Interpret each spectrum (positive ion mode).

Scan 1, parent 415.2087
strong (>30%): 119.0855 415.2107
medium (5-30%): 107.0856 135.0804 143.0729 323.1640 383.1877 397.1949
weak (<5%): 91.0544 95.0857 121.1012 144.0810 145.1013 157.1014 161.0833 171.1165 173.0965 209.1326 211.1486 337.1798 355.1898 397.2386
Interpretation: C22H32NaO6+; most likely C22H32O6 as [M+Na]+. No structure assigned. Estimated probability 0.93. RT 339 s.
Annotated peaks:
- 91.0544 C7H7+
- 95.0857 C7H11+
- 107.0856 C8H11+
- 119.0855 C9H11+
- 135.0804 C9H11O+
- 157.1014 C12H13+
- 209.1326 C16H17+
- 211.1486 C16H19+
- 323.1640 C21H23O3+ (loss of CH9NaO3)
- 337.1798 C22H25O3+ (loss of H7NaO3)
- 355.1898 C22H27O4+ (loss of H5NaO2)
- 415.2107 C22H32NaO6+ (precursor)

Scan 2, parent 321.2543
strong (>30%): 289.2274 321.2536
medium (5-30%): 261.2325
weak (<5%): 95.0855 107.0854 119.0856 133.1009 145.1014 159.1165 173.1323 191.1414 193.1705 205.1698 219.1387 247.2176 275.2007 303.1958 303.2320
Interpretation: C19H33N2O2+; most likely C19H32N2O2 as [M+H]+. No structure assigned. Estimated probability 0.96. RT 348 s.
Annotated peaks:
- 261.2325 C17H29N2+ (loss of C2H4O2)
- 289.2274 C18H29N2O+ (loss of CH4O)
- 321.2536 C19H33N2O2+ (precursor)

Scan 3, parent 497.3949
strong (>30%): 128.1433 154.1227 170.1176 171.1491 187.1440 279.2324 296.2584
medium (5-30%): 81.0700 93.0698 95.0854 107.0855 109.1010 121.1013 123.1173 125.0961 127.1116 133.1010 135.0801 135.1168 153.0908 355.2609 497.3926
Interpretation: The ion is C28H53N2O5+. Estimated probability 0.92. RT 348 s.
Annotated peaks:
- 81.0700 C6H9+
- 93.0698 C7H9+
- 95.0854 C7H11+
- 107.0855 C8H11+
- 109.1010 C8H13+
- 121.1013 C9H13+
- 123.1173 C9H15+
- 125.0961 C8H13O+
- 127.1116 C8H15O+
- 128.1433 C8H18N+
- 133.1010 C10H13+
- 135.0801 C9H11O+
- 135.1168 C10H15+
- 153.0908 C9H13O2+
- 154.1227 C9H16NO+
- 170.1176 C9H16NO2+
- 171.1491 C9H19N2O+
- 187.1440 C9H19N2O2+
- 279.2324 C18H31O2+
- 296.2584 C18H34NO2+
- 497.3926 C28H53N2O5+ (precursor)

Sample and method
Source given for the study: environmental samples
Acquired on: Q Exactive
Run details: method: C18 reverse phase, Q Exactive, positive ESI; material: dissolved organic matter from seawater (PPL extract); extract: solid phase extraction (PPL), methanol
Data set: Lab ETNP 2017 and 2018
